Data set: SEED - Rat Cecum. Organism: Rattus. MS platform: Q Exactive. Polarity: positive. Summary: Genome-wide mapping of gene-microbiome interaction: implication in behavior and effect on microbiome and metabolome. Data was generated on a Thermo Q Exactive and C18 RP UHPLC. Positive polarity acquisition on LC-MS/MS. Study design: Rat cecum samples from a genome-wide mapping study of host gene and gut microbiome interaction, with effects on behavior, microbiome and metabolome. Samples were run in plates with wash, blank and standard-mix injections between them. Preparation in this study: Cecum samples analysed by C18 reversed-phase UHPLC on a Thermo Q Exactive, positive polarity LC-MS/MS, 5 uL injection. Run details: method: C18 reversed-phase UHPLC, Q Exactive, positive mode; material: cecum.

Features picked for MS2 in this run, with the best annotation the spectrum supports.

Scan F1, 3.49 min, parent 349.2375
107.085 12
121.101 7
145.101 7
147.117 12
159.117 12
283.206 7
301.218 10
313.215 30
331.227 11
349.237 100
Ion formula C21H33O4+; adduct and structure open. (p = 1.00).
Assigned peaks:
  349.237 C21H33O4+ (precursor)
  331.227 C21H31O3+ (H2O lost)
  313.215 C21H29O2+ (2 H2O lost)
  283.206 C20H27O+ (CH6O3 lost)
  159.117 C12H15+
  147.117 C11H15+
  145.101 C11H13+
  121.101 C9H13+
  107.085 C8H11+

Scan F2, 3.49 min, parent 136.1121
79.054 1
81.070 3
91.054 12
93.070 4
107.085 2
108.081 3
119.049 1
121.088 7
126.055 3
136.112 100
Ion formula C9H14N+; adduct and structure open. (p = 1.00).
Assigned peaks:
  136.112 C9H14N+ (precursor)
  121.088 C8H11N+•
  108.081 C7H10N+ (C2H4 lost)
  107.085 C8H11+ (CH3N lost)
  93.070 C7H9+ (C2H5N lost)
  91.054 C7H7+ (C2H7N lost)
  81.070 C6H9+ (C3H5N lost)
  79.054 C6H7+ (C3H7N lost)

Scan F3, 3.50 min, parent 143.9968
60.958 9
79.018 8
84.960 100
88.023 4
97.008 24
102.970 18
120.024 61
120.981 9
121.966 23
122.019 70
Unassigned.

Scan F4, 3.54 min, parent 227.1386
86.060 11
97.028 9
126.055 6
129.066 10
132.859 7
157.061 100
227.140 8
C11H19N2O3+; most likely C11H18N2O3 as [M+H]+. No structure assigned. (p = 0.98).
Assigned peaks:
  227.140 C11H19N2O3+ (precursor)
  157.061 C6H9N2O3+ (C5H10 lost)
  129.066 C5H9N2O2+ (C6H10O lost)
  126.055 C6H8NO2+
  97.028 C5H5O2+
  86.060 C4H8NO+
Possible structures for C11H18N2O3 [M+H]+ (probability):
  pentobarbital, CCCC(C)C1(CC)C(=O)NC(=O)NC1=O: 0.30
  5-ethyl-5-pentan-3-yl-1,3-diazinane-2,4,6-trione, CCC(CC)C1(CC)C(=O)NC(=O)NC1=O: 0.07
  Amobarbital, CCC1(CCC(C)C)C(=O)N=C(O)NC1=O: 0.04
  5-ethyl-5-(2-methylbutan-2-yl)-1,3-diazinane-2,4,6-trione, CCC(C)(C)C1(CC)C(=O)NC(=O)NC1=O: 0.03
  not listed: 0.56

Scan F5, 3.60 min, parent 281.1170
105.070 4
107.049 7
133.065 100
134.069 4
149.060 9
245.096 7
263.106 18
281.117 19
Ion formula C18H17O3+; adduct and structure open. (p = 0.98).
Assigned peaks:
  281.117 C18H17O3+ (precursor)
  263.106 C18H15O2+ (H2O lost)
  245.096 C18H13O+ (2 H2O lost)
  149.060 C9H9O2+
  133.065 C9H9O+
  107.049 C7H7O+
  105.070 C8H9+
Possible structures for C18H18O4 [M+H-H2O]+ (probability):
  Enterolactone, O=C1OCC(Cc2cccc(O)c2)C1Cc1cccc(O)c1: 0.30
  not listed: 0.70

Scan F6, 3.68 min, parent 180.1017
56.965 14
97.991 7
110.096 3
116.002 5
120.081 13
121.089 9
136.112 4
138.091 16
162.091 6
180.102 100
Ion formula C10H14NO2+; adduct and structure open. (p = 0.99).
Assigned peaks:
  180.102 C10H14NO2+ (precursor)
  162.091 C10H12NO+ (H2O lost)
  138.091 C8H12NO+ (C2H2O lost)
  136.112 C9H14N+ (CO2 lost)
  121.089 C8H11N+•
  120.081 C8H10N+ (C2H4O2 lost)
  110.096 C7H12N+ (C3H2O2 lost)

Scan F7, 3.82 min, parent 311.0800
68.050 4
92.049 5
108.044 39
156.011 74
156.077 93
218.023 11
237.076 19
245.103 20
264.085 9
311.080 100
Level 2: Sulfadimethoxine | C12H14N4O4S | [M+H]+ | COc1cc(NS(=O)(=O)c2ccc(N)cc2)nc(OC)n1 Could also be Sulfadoxine (COc1ncnc(NS(=O)(=O)c2ccc(N)cc2)c1OC).
Assigned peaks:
  311.080 C12H15N4O4S+ (precursor)
  245.103 C12H13N4O2+ (H2O2S lost)
  218.023 C6H8N3O4S+ (C6H7N lost)
  156.077 C6H10N3O2+
  156.011 C6H6NO2S+
  108.044 C6H6NO+

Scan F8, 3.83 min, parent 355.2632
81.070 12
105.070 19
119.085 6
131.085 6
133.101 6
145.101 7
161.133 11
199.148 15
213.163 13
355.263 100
Ion formula C24H35O2+; adduct and structure open. Likely class: Steroids and steroid derivatives. (p = 1.00).
Assigned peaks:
  355.263 C24H35O2+ (precursor)
  213.163 C16H21+
  199.148 C15H19+
  161.133 C12H17+
  145.101 C11H13+
  133.101 C10H13+
  131.085 C10H11+
  119.085 C9H11+
  105.070 C8H9+
  81.070 C6H9+

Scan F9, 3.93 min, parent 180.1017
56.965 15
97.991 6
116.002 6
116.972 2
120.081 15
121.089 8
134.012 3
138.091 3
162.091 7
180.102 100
Ion formula C10H14NO2+; adduct and structure open. (p = 0.99).
Assigned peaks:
  180.102 C10H14NO2+ (precursor)
  162.091 C10H12NO+ (H2O lost)
  138.091 C8H12NO+ (C2H2O lost)
  121.089 C8H11N+•
  120.081 C8H10N+ (C2H4O2 lost)

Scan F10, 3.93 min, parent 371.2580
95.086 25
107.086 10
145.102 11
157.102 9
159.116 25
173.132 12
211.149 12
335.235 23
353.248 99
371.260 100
The ion is best explained as C24H35O3+.
Assigned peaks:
  371.260 C24H35O3+ (precursor)
  353.248 C24H33O2+ (H2O lost)
  211.149 C16H19+
  173.132 C13H17+
  159.116 C12H15+
  157.102 C12H13+
  145.102 C11H13+
  107.086 C8H11+
  95.086 C7H11+

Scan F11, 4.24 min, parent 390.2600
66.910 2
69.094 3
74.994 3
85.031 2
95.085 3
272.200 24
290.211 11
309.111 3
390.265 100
Unassigned.

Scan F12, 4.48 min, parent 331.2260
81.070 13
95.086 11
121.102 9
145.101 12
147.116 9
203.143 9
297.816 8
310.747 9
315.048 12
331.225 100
Ion formula C21H31O3+; adduct and structure open. (p = 0.95).
Assigned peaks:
  331.225 C21H31O3+ (precursor)
  203.143 C14H19O+
  147.116 C11H15+
  145.101 C11H13+
  121.102 C9H13+
  95.086 C7H11+
  81.070 C6H9+
Possible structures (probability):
  Bezisterim, C#CC1(O)CCC2C3C(O)C=C4CC(O)CCC4(C)C3CCC21C as [M+H]+: 0.32
  CC12CCC(O)CC1CCC1C2C(O)CC2(C)C1CCC2(O)C(=O)CO as [M+H-2H2O]+: 0.07
  CC(=O)OC1CC2C3CCC4CC=CCC4(C)C3CCC2(C)C1=O as [M+H]+: 0.04
  not listed: 0.57

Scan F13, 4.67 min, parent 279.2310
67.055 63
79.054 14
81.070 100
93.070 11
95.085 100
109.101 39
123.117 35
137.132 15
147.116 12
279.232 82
Ion formula C18H31O2+; adduct and structure open. Likely class: Fatty Acyls. (p = 1.00).
Assigned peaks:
  279.232 C18H31O2+ (precursor)
  147.116 C11H15+
  137.132 C10H17+
  123.117 C9H15+
  109.101 C8H13+
  95.085 C7H11+
  93.070 C7H9+
  81.070 C6H9+
  79.054 C6H7+
  67.055 C5H7+

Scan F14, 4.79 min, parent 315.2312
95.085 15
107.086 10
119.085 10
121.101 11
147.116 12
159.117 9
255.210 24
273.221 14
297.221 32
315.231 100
Ion formula C21H31O2+; adduct and structure open. Likely class: Steroids and steroid derivatives. (p = 1.00).
Assigned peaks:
  315.231 C21H31O2+ (precursor)
  297.221 C21H29O+ (H2O lost)
  273.221 C19H29O+ (C2H2O lost)
  255.210 C19H27+ (C2H4O2 lost)
  159.117 C12H15+
  147.116 C11H15+
  121.101 C9H13+
  119.085 C9H11+
  107.086 C8H11+
  95.085 C7H11+
Possible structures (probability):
  5beta-pregn-11-ene-3,20-dione, CC(=O)C1CCC2C3CCC4CC(=O)CCC4(C)C3C=CC12C as [M+H]+: 0.37
  5beta-dihydrodeoxycorticosterone, CC12CCC(=O)CC1CCC1C2CCC2(C)C(C(=O)CO)CCC12 as [M+H-H2O]+: 0.04
  not listed: 0.59

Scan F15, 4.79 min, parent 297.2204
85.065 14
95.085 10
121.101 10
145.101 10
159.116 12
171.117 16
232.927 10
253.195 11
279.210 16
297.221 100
Tentative composition C21H29O+. (p = 0.65).
Assigned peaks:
  297.221 C21H29O+ (precursor)
  279.210 C21H27+ (H2O lost)
  253.195 C19H25+ (C2H4O lost)
  171.117 C13H15+
  159.116 C12H15+
  145.101 C11H13+
  121.101 C9H13+
  95.085 C7H11+
  85.065 C5H9O+

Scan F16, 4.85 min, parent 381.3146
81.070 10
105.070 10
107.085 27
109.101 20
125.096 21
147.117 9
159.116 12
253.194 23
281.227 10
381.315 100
Ion formula C27H41O+; adduct and structure open. Likely class: Steroids and steroid derivatives. (p = 1.00).
Assigned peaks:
  381.315 C27H41O+ (precursor)
  281.227 C21H29+
  253.194 C19H25+
  159.116 C12H15+
  147.117 C11H15+
  125.096 C8H13O+
  109.101 C8H13+
  107.085 C8H11+
  105.070 C8H9+
  81.070 C6H9+

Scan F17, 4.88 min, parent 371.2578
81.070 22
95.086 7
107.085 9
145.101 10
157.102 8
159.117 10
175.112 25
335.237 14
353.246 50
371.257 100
Ion formula C24H35O3+; adduct and structure open. Likely class: Steroids and steroid derivatives. (p = 1.00).
Assigned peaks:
  371.257 C24H35O3+ (precursor)
  353.246 C24H33O2+ (H2O lost)
  335.237 C24H31O+ (2 H2O lost)
  175.112 C12H15O+
  159.117 C12H15+
  157.102 C12H13+
  145.101 C11H13+
  107.085 C8H11+
  95.086 C7H11+
  81.070 C6H9+
Possible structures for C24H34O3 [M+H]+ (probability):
  CC(CCC(=O)O)C1CCC2C3C(=O)C=C4C=CCCC4(C)C3CCC12C (in silico): 0.05
  3-Oxo-5beta-chola-7,9(11)-dien-24-oic Acid, CC(CCC(=O)O)C1CCC2C3=CCC4CC(=O)CCC4(C)C3=CCC21C: 0.05
  not listed: 0.90

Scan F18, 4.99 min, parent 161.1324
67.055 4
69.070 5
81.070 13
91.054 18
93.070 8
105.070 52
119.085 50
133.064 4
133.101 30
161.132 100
Ion formula C12H17+; adduct and structure open. (p = 0.99).
Assigned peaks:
  161.132 C12H17+ (precursor)
  133.101 C10H13+ (C2H4 lost)
  119.085 C9H11+ (C3H6 lost)
  105.070 C8H9+ (C4H8 lost)
  93.070 C7H9+ (C5H8 lost)
  91.054 C7H7+ (C5H10 lost)
  81.070 C6H9+ (C6H8 lost)
  69.070 C5H9+ (C7H8 lost)
  67.055 C5H7+ (C7H10 lost)

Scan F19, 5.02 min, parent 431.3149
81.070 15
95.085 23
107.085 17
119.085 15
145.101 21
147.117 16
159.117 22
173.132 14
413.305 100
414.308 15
Ion formula C27H43O4+; adduct and structure open. (p = 1.00).
Assigned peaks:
  413.305 C27H41O3+ (H2O lost)
  173.132 C13H17+
  159.117 C12H15+
  147.117 C11H15+
  145.101 C11H13+
  119.085 C9H11+
  107.085 C8H11+
  95.085 C7H11+
  81.070 C6H9+

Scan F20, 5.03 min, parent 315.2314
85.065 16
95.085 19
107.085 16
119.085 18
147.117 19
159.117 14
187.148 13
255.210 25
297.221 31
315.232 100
Ion formula C21H31O2+; adduct and structure open. (p = 1.00).
Assigned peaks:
  315.232 C21H31O2+ (precursor)
  297.221 C21H29O+ (H2O lost)
  255.210 C19H27+ (C2H4O2 lost)
  187.148 C14H19+
  159.117 C12H15+
  147.117 C11H15+
  119.085 C9H11+
  107.085 C8H11+
  95.085 C7H11+
  85.065 C5H9O+

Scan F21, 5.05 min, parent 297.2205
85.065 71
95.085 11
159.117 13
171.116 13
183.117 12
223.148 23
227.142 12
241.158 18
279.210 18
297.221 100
Ion formula C21H29O+; adduct and structure open. (p = 0.96).
Assigned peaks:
  297.221 C21H29O+ (precursor)
  279.210 C21H27+ (H2O lost)
  241.158 C17H21O+ (C4H8 lost)
  227.142 C16H19O+ (C5H10 lost)
  223.148 C17H19+ (C4H10O lost)
  183.117 C14H15+
  171.116 C13H15+
  159.117 C12H15+
  95.085 C7H11+
  85.065 C5H9O+

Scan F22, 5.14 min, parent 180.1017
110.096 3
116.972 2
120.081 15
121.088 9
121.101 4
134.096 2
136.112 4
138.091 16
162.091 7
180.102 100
Ion formula C10H14NO2+; adduct and structure open. (p = 0.99).
Assigned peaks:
  180.102 C10H14NO2+ (precursor)
  162.091 C10H12NO+ (H2O lost)
  138.091 C8H12NO+ (C2H2O lost)
  136.112 C9H14N+ (CO2 lost)
  134.096 C9H12N+ (CH2O2 lost)
  121.101 C9H13+ (CHNO2 lost)
  121.088 C8H11N+•
  120.081 C8H10N+ (C2H4O2 lost)
  110.096 C7H12N+ (C3H2O2 lost)

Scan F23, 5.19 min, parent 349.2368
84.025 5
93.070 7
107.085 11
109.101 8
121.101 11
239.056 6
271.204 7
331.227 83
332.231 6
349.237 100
C21H33O4+; most likely C21H32O4 as [M+H]+. No structure assigned. Likely class: Prenol lipids. (p = 0.96).
Assigned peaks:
  349.237 C21H33O4+ (precursor)
  331.227 C21H31O3+ (H2O lost)
  121.101 C9H13+
  109.101 C8H13+
  107.085 C8H11+
  93.070 C7H9+
Possible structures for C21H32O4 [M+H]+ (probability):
  Alfadolone, CC12CC(=O)C3C(CCC4CC(O)CCC43C)C1CCC2C(=O)CO: 0.40
  CC(=O)C1(O)CCC2C3CCC4CC(O)CCC4(C)C3C(=O)CC21C: 0.06
  not listed: 0.54

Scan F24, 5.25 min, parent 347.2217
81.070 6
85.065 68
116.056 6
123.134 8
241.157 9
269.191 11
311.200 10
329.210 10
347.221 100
C21H31O4+; most likely C21H30O4 as [M+H]+. No structure assigned. (p = 0.96).
Assigned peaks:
  347.221 C21H31O4+ (precursor)
  329.210 C21H29O3+ (H2O lost)
  311.200 C21H27O2+ (2 H2O lost)
  269.191 C19H25O+ (C2H6O3 lost)
  85.065 C5H9O+
  81.070 C6H9+
Possible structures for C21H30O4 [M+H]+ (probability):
  CC(=O)C1CCC2C3=CC(=O)C4CC(O)C(O)CC4(C)C3CCC12C: 0.07
  CC(=O)C1CCC2C3C(=O)C=C4CC(O)CCC4(C)C3C(O)CC12C: 0.07
  6beta,11alpha-Dihydroxyprogesterone, CC(=O)C1CCC2C3CC(O)C4=CC(=O)CCC4(C)C3C(O)CC12C: 0.06
  CC(=O)C1CCC2C3CC(O)C4=CC(=O)CCC4(C)C3(O)CCC12C: 0.06
  CC(=O)C1CCC2C3CC(O)C4=CC(=O)CC(O)C4(C)C3CCC12C: 0.03
  not listed: 0.71

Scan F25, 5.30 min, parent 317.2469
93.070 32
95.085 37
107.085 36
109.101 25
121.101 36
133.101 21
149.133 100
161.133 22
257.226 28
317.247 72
Ion formula C21H33O2+; adduct and structure open. (p = 1.00).
Assigned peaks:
  317.247 C21H33O2+ (precursor)
  257.226 C19H29+ (C2H4O2 lost)
  161.133 C12H17+
  149.133 C11H17+
  133.101 C10H13+
  121.101 C9H13+
  109.101 C8H13+
  107.085 C8H11+
  95.085 C7H11+
  93.070 C7H9+

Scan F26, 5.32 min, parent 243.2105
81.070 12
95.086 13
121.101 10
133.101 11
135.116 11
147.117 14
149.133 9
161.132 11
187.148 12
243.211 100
Ion formula C18H27+; adduct and structure open. (p = 1.00).
Assigned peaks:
  243.211 C18H27+ (precursor)
  187.148 C14H19+ (C4H8 lost)
  161.132 C12H17+ (C6H10 lost)
  149.133 C11H17+ (C7H10 lost)
  147.117 C11H15+ (C7H12 lost)
  135.116 C10H15+
  133.101 C10H13+
  121.101 C9H13+
  95.086 C7H11+
  81.070 C6H9+

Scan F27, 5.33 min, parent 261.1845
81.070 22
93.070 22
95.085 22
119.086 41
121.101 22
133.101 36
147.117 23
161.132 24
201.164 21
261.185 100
Ion formula C17H25O2+; adduct and structure open. (p = 1.00).
Assigned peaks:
  261.185 C17H25O2+ (precursor)
  201.164 C15H21+ (C2H4O2 lost)
  161.132 C12H17+
  147.117 C11H15+
  133.101 C10H13+
  121.101 C9H13+
  119.086 C9H11+
  95.085 C7H11+
  93.070 C7H9+
  81.070 C6H9+

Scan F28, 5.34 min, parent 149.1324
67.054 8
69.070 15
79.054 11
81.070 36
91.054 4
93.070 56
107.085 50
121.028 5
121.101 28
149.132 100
Ion formula C11H17+; adduct and structure open. (p = 1.00).
Assigned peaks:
  149.132 C11H17+ (precursor)
  121.101 C9H13+ (C2H4 lost)
  107.085 C8H11+ (C3H6 lost)
  93.070 C7H9+ (C4H8 lost)
  91.054 C7H7+ (C4H10 lost)
  81.070 C6H9+ (C5H8 lost)
  79.054 C6H7+ (C5H10 lost)
  69.070 C5H9+ (C6H8 lost)
  67.054 C5H7+ (C6H10 lost)

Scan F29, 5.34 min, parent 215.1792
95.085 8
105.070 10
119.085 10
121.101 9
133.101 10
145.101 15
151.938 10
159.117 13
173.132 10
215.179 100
Ion formula C16H23+; adduct and structure open. (p = 1.00).
Assigned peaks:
  215.179 C16H23+ (precursor)
  173.132 C13H17+ (C3H6 lost)
  159.117 C12H15+ (C4H8 lost)
  145.101 C11H13+ (C5H10 lost)
  133.101 C10H13+ (C6H10 lost)
  121.101 C9H13+ (C7H10 lost)
  119.085 C9H11+ (C7H12 lost)
  105.070 C8H9+
  95.085 C7H11+

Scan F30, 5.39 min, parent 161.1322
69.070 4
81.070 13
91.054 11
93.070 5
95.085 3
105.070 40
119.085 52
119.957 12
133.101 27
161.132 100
Ion formula C12H17+; adduct and structure open. (p = 0.99).
Assigned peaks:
  161.132 C12H17+ (precursor)
  133.101 C10H13+ (C2H4 lost)
  119.085 C9H11+ (C3H6 lost)
  105.070 C8H9+ (C4H8 lost)
  95.085 C7H11+ (C5H6 lost)
  93.070 C7H9+ (C5H8 lost)
  91.054 C7H7+ (C5H10 lost)
  81.070 C6H9+ (C6H8 lost)
  69.070 C5H9+ (C7H8 lost)

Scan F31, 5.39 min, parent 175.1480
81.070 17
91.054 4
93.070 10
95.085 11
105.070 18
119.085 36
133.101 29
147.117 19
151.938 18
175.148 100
Ion formula C13H19+; adduct and structure open. (p = 1.00).
Assigned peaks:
  175.148 C13H19+ (precursor)
  147.117 C11H15+ (C2H4 lost)
  133.101 C10H13+ (C3H6 lost)
  119.085 C9H11+ (C4H8 lost)
  105.070 C8H9+ (C5H10 lost)
  95.085 C7H11+ (C6H8 lost)
  93.070 C7H9+ (C6H10 lost)
  91.054 C7H7+ (C6H12 lost)
  81.070 C6H9+ (C7H10 lost)

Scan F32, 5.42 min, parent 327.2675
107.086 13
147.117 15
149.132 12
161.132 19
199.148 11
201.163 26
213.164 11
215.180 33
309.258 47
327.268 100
Ion formula C23H35O+; adduct and structure open. Likely class: Steroids and steroid derivatives. (p = 1.00).
Assigned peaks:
  327.268 C23H35O+ (precursor)
  309.258 C23H33+ (H2O lost)
  215.180 C16H23+
  213.164 C16H21+
  201.163 C15H21+
  199.148 C15H19+
  161.132 C12H17+
  149.132 C11H17+
  147.117 C11H15+
  107.086 C8H11+
Possible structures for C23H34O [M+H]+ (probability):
  C=C1C=CCC23CCC4C(CCC5CC(O)CCC54C)C2CCC13: 0.07
  C#CC(C)C1CCC2C3CC=C4CC(O)CCC4(C)C3CCC12C: 0.06
  CC1CC(O)CC2CCC3=C4CCC5CCCCC5C4=CCC3C12: 0.03
  not listed: 0.84

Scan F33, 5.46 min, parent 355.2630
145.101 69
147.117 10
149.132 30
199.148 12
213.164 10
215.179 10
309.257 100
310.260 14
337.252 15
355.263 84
Ion formula C24H35O2+; adduct and structure open. Likely class: Steroids and steroid derivatives. (p = 1.00).
Assigned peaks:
  355.263 C24H35O2+ (precursor)
  337.252 C24H33O+ (H2O lost)
  309.257 C23H33+ (CH2O2 lost)
  215.179 C16H23+
  213.164 C16H21+
  199.148 C15H19+
  149.132 C11H17+
  147.117 C11H15+
  145.101 C11H13+

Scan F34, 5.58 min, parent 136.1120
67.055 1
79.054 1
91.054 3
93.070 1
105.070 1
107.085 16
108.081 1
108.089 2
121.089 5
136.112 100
Ion formula C9H14N+; adduct and structure open. (p = 1.00).
Assigned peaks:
  136.112 C9H14N+ (precursor)
  121.089 C8H11N+•
  108.081 C7H10N+ (C2H4 lost)
  107.085 C8H11+ (CH3N lost)
  105.070 C8H9+ (CH5N lost)
  93.070 C7H9+ (C2H5N lost)
  91.054 C7H7+ (C2H7N lost)
  79.054 C6H7+ (C3H7N lost)
  67.055 C5H7+ (C4H7N lost)

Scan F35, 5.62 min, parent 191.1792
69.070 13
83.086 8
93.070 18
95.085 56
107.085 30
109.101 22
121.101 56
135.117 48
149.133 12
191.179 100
Ion formula C14H23+; adduct and structure open. (p = 1.00).
Assigned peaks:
  191.179 C14H23+ (precursor)
  149.133 C11H17+ (C3H6 lost)
  135.117 C10H15+ (C4H8 lost)
  121.101 C9H13+ (C5H10 lost)
  109.101 C8H13+ (C6H10 lost)
  107.085 C8H11+ (C6H12 lost)
  95.085 C7H11+ (C7H12 lost)
  93.070 C7H9+ (C7H14 lost)
  83.086 C6H11+
  69.070 C5H9+

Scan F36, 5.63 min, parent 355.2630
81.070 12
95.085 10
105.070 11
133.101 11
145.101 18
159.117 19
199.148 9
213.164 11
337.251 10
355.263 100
Ion formula C24H35O2+; adduct and structure open. (p = 1.00).
Assigned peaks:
  355.263 C24H35O2+ (precursor)
  337.251 C24H33O+ (H2O lost)
  213.164 C16H21+
  199.148 C15H19+
  159.117 C12H15+
  145.101 C11H13+
  133.101 C10H13+
  105.070 C8H9+
  95.085 C7H11+
  81.070 C6H9+

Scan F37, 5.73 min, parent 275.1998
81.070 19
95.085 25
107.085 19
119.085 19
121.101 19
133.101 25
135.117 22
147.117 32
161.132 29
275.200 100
Ion formula C18H27O2+; adduct and structure open. (p = 1.00).
Assigned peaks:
  275.200 C18H27O2+ (precursor)
  161.132 C12H17+
  147.117 C11H15+
  135.117 C10H15+
  133.101 C10H13+
  121.101 C9H13+
  119.085 C9H11+
  107.085 C8H11+
  95.085 C7H11+
  81.070 C6H9+

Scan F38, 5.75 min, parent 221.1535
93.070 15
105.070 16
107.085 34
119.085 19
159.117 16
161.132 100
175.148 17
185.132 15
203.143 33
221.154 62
Ion formula C14H21O2+; adduct and structure open. (p = 1.00).
Assigned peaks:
  221.154 C14H21O2+ (precursor)
  203.143 C14H19O+ (H2O lost)
  185.132 C14H17+ (2 H2O lost)
  175.148 C13H19+ (CH2O2 lost)
  161.132 C12H17+ (C2H4O2 lost)
  159.117 C12H15+ (C2H6O2 lost)
  119.085 C9H11+
  107.085 C8H11+
  105.070 C8H9+
  93.070 C7H9+
